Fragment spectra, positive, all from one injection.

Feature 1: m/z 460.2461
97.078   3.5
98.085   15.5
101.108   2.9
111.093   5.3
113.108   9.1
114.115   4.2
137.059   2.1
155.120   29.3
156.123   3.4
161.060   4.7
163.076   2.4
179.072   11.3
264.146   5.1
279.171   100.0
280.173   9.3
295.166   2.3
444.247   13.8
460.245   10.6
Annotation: Likely formula C24H33N3O6 ([M+H]+, ion C24H34N3O6+). Likely class: Benzene and substituted derivatives. Confidence 0.98. RT = 199 s.
Ranked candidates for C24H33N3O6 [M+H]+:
- COc1ccccc1OCC(O)CN1CCN(CC(=O)Nc2c(OC)cccc2OC)CC1 0.43
- COc1cc(NC(=O)CN2CCN(CC(O)COc3ccccc3OC)CC2)cc(OC)c1 0.12
- not listed 0.45

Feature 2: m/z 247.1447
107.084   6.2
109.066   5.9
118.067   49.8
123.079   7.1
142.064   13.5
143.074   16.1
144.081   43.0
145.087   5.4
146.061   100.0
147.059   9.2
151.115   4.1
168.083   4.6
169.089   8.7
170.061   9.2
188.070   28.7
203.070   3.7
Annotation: Composition C14H19N2O2+; not identified further. Confidence 1.00. RT = 81 s

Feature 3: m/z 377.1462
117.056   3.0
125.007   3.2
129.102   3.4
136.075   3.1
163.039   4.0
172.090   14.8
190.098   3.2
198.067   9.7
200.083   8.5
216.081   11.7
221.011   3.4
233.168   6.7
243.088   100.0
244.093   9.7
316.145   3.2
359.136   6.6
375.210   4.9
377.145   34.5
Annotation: Riboflavin, Cc1cc2nc3c(=O)[nH]c(=O)nc-3n(CC(O)C(O)C(O)CO)c2cc1C; C17H20N4O6, [M+H]+. No standard was run. Confidence 0.92. RT = 200 s.
Ranked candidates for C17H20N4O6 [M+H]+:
- Riboflavin, Cc1cc2nc3c(=O)[nH]c(=O)nc-3n(CC(O)C(O)C(O)CO)c2cc1C 0.92
- not listed 0.08

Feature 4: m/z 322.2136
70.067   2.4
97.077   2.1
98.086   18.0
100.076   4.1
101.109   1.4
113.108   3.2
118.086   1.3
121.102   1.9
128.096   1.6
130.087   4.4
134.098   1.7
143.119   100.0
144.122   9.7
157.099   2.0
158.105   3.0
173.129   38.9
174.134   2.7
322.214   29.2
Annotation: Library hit: O-Desarylranolazine; C17H27N3O3; [M+H]+; Cc1cccc(C)c1NC(=O)CN1CCN(CC(O)CO)CC1. Isomers are not excluded. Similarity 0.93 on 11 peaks. RT = 89 s

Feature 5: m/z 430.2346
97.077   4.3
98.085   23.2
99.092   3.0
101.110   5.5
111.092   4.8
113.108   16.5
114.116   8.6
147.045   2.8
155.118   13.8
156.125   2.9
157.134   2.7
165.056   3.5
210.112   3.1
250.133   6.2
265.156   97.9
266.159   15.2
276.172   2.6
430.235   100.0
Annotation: Likely formula C23H31N3O5 ([M+H]+, ion C23H32N3O5+). Confidence 0.99. RT = 216 s

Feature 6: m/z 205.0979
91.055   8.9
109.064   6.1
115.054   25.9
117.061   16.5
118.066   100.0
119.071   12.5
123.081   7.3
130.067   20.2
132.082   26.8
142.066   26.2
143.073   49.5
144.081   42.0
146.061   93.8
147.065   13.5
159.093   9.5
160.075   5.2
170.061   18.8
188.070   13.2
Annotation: Tryptophan, C11H12N2O2, [M+H]+, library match (level 2). SMILES NC(Cc1c[nH]c2ccccc12)C(=O)O No standard was run, so an isomer is possible. Belongs to Organoheterocyclic compounds > Indoles and derivatives. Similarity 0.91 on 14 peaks. RT = 57 s

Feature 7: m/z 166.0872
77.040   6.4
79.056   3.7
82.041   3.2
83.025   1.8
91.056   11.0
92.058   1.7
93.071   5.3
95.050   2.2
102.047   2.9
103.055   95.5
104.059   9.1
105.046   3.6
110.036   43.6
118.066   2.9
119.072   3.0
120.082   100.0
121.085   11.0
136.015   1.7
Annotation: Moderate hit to Phenylalanine, NC(Cc1ccccc1)C(=O)O; C9H11NO2 as [M+H]+. The formula is firmer than the structure. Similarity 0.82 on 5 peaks. RT = 28 s

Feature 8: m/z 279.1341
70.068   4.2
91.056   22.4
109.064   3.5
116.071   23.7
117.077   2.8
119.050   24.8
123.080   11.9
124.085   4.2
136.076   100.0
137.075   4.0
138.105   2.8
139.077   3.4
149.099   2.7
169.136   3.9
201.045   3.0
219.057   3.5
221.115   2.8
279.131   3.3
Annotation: tyrosyl-proline, NC(Cc1ccc(O)cc1)C(=O)N1CCCC1C(=O)O or a close isomer (C14H18N2O4, [M+H]+). Likely class: Carboxylic acids and derivatives. Confidence 0.92. RT = 42 s.
Ranked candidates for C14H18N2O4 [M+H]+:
- tyrosyl-proline, NC(Cc1ccc(O)cc1)C(=O)N1CCCC1C(=O)O 0.92
- not listed 0.08

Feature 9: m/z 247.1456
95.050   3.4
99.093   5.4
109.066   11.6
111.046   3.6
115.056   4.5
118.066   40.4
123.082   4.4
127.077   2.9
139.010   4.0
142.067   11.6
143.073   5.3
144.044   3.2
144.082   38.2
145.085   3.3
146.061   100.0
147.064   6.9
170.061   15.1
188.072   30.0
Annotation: Composition C14H19N2O2+; not identified further. Confidence 1.00. RT = 83 s

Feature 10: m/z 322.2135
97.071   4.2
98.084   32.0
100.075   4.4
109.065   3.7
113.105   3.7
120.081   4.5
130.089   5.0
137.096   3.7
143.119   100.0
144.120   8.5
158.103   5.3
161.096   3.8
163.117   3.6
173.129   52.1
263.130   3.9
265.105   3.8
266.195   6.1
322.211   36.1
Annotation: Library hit: O-Desarylranolazine; C17H27N3O3; [M+H]+; Cc1cccc(C)c1NC(=O)CN1CCN(CC(O)CO)CC1. A positional isomer or stereoisomer could give the same spectrum. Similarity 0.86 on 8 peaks. RT = 88 s

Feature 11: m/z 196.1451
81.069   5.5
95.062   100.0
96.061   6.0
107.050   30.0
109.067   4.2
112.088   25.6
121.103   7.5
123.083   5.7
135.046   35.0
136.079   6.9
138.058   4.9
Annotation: Likely formula C10H17N3O ([M+H]+, ion C10H18N3O+). Confidence 0.96. RT = 45 s

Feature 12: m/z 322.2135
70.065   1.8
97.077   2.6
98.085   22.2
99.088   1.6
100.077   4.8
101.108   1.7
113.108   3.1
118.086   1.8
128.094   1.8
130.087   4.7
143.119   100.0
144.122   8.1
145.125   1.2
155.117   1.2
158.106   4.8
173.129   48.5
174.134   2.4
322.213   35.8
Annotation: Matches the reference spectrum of O-Desarylranolazine. Formula C17H27N3O3, ion [M+H]+, structure Cc1cccc(C)c1NC(=O)CN1CCN(CC(O)CO)CC1. A positional isomer or stereoisomer could give the same spectrum. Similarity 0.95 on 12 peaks. RT = 92 s

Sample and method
Species named by the depositors: Homo sapiens
Instrument: maXis
Extract: ethanol
Method: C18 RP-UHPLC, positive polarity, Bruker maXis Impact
Data set: CIAO C18-LC-MS/MS Positive Polarity
Accession: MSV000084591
